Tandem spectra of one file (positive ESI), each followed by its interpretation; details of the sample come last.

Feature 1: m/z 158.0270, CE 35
95.0496/100 [C6H7O+ loss of HNOS]  141.0005/59 [C6H5O2S+ loss of NH3]  105.0451/32  77.0392/6 [C6H5+ phenyl]  158.0271/2 [precursor]
81.0342/2 [C5H5O+ loss of CH3NOS]
Identity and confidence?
Benzenesulfonamide, C6H7NO2S, [M+H]+, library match (level 2). SMILES N=S(=O)(O)c1ccccc1. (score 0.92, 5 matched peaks). Retention time: 24.2 min.

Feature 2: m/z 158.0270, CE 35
95.0496/100 [C6H7O+ loss of HNOS]  141.0005/63 [C6H5O2S+ loss of NH3]  105.0451/34  77.0392/6 [C6H5+ phenyl]  158.0271/3 [precursor]
81.0341/2 [C5H5O+ loss of CH3NOS]
What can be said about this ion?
C6H7NO2S, seen as [M+H]+. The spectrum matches Benzenesulfonamide, N=S(=O)(O)c1ccccc1 (MSI level 2). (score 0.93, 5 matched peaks). Retention time: 24.0 min.

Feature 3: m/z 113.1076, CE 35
70.0658/100 [C4H8N+ loss of C2H5N]  96.0813/70 [C6H10N+ loss of NH3]  113.1076/60 [precursor]  58.0659/13 [C3H8N+ loss of C3H5N]  72.0815/8 [C4H10N+ loss of C2H3N]
79.0549/4  56.0502/4  81.0579/2  94.0656/2  60.0451/1
111.0922/1
Annotation?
Ion C6H13N2+, likely [M+H]+ of C6H12N2; structure open. Confidence 0.96. Retention time: 24.3 min.

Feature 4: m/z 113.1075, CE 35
70.0658/100 [C4H8N+ loss of C2H5N]  96.0813/68 [C6H10N+ loss of NH3]  113.1076/61 [precursor]  58.0659/12 [C3H8N+ loss of C3H5N]  72.0815/8 [C4H10N+ loss of C2H3N]
56.0503/5 [C3H6N+ loss of C3H7N]  79.0549/3  81.0580/2  94.0657/2  53.0393/1
55.0550/1  68.0502/1
What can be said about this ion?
Ion C6H13N2+, likely [M+H]+ of C6H12N2; structure open. Confidence 0.96. Retention time: 24.8 min.

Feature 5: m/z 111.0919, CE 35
111.0920/100 [precursor]  70.0659/18 [C4H8N+ loss of C2H3N]  96.0687/1
Identity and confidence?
The ion is C6H11N2+. Confidence 0.99. Retention time: 23.8 min.

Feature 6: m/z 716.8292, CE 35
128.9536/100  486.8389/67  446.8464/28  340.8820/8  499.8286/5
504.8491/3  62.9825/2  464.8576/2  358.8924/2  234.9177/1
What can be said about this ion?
Unknown. Retention time: 23.9 min.

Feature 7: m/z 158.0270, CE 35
95.0496/100 [C6H7O+ loss of HNOS]  141.0004/62 [C6H5O2S+ loss of NH3]  105.0451/34  77.0392/6 [C6H5+ phenyl]  158.0271/3 [precursor]
81.0341/2 [C5H5O+ loss of CH3NOS]
Annotation?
[M+H]+, C6H7NO2S, N=S(=O)(O)c1ccccc1, Benzenesulfonamide [level 2]. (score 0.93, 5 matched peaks). Retention time: 24.8 min.

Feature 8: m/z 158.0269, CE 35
95.0497/100 [C6H7O+ loss of HNOS]  141.0005/63 [C6H5O2S+ loss of NH3]  105.0451/33  77.0392/7 [C6H5+ phenyl]  158.0271/3 [precursor]
53.0394/2 [C4H5+ loss of C2H3NO2S]  81.0342/2 [C5H5O+ loss of CH3NOS]
Annotation?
Putatively Benzenesulfonamide (C6H7NO2S, [M+H]+): N=S(=O)(O)c1ccccc1. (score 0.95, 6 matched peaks). Retention time: 25.0 min.

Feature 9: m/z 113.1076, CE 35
70.0659/100 [C4H8N+ loss of C2H5N]  96.0813/71 [C6H10N+ loss of NH3]  113.1077/57 [precursor]  58.0659/15 [C3H8N+ loss of C3H5N]  72.0815/7 [C4H10N+ loss of C2H3N]
56.0503/5 [C3H6N+ loss of C3H7N]  79.0550/3  81.0580/2  94.0656/2
Best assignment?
Ion C6H13N2+, likely [M+H]+ of C6H12N2; structure open. Confidence 0.96. Retention time: 24.7 min.

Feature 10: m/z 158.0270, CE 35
95.0496/100 [C6H7O+ loss of HNOS]  141.0005/60 [C6H5O2S+ loss of NH3]  105.0451/33  77.0392/6 [C6H5+ phenyl]  158.0271/2 [precursor]
81.0341/2 [C5H5O+ loss of CH3NOS]  72.0815/1  53.0394/1 [C4H5+ loss of C2H3NO2S]
Best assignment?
Neutral formula C6H7NO2S ([M+H]+); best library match Benzenesulfonamide, SMILES N=S(=O)(O)c1ccccc1. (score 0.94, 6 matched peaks). Retention time: 23.8 min.

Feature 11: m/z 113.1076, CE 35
70.0658/100 [C4H8N+ loss of C2H5N]  96.0813/69 [C6H10N+ loss of NH3]  113.1076/58 [precursor]  58.0659/13 [C3H8N+ loss of C3H5N]  72.0815/8 [C4H10N+ loss of C2H3N]
56.0503/4 [C3H6N+ loss of C3H7N]  79.0548/4  81.0579/3  68.0502/2  94.0657/1
55.0550/1  71.0609/1  60.0452/1
Best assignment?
Ion C6H13N2+, likely [M+H]+ of C6H12N2; structure open. Confidence 0.96. Retention time: 24.5 min.

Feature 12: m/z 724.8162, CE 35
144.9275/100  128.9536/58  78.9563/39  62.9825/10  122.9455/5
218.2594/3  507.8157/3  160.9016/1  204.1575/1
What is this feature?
Not annotated. Retention time: 24.9 min.

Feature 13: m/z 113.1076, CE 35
70.0658/100 [C4H8N+ loss of C2H5N]  96.0812/73 [C6H10N+ loss of NH3]  113.1076/63 [precursor]  58.0659/14 [C3H8N+ loss of C3H5N]  72.0815/8 [C4H10N+ loss of C2H3N]
56.0502/5 [C3H6N+ loss of C3H7N]  79.0548/3  81.0578/3  111.0921/2  68.0502/1
71.0611/1  94.0657/1  60.0452/1  98.0845/1  55.0550/1
Identity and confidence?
Ion C6H13N2+, likely [M+H]+ of C6H12N2; structure open. Confidence 0.96. Retention time: 24.1 min.

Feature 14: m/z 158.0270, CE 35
95.0496/100 [C6H7O+ loss of HNOS]  141.0004/63 [C6H5O2S+ loss of NH3]  105.0451/33  77.0392/6 [C6H5+ phenyl]  158.0271/2 [precursor]
81.0341/2 [C5H5O+ loss of CH3NOS]
Identity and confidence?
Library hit: Benzenesulfonamide; C6H7NO2S; [M+H]+; N=S(=O)(O)c1ccccc1. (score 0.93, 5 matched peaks). Retention time: 24.6 min.

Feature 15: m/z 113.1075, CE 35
70.0658/100 [C4H8N+ loss of C2H5N]  96.0813/74 [C6H10N+ loss of NH3]  113.1076/58 [precursor]  58.0659/12 [C3H8N+ loss of C3H5N]  72.0815/8 [C4H10N+ loss of C2H3N]
56.0503/4  79.0550/4  81.0578/2  94.0656/2  53.0394/1
60.0450/1  55.0550/1  111.0920/1
Identity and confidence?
Ion C6H13N2+, likely [M+H]+ of C6H12N2; structure open. Confidence 0.96. Retention time: 23.9 min.

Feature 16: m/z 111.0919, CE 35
111.0920/100 [precursor]  70.0658/18 [C4H8N+ loss of C2H3N]  96.0686/2
What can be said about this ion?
The ion is C6H11N2+. Confidence 0.99. Retention time: 24.0 min.

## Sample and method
Mass spectrometer: Q Exactive
Study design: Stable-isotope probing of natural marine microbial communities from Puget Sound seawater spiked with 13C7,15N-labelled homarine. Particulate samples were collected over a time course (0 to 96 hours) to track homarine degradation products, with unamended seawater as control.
Method: HILIC positive mode DDA
Treatment: 13C7,15N-labelled homarine
Setting: Puget Sound seawater, 8 m depth, summer
Time: 6 hours
Dose: 90 nM
Latitude and longitude as deposited: 48.15 N, 123.01 W
Material: marine particulate matter on filter
Study: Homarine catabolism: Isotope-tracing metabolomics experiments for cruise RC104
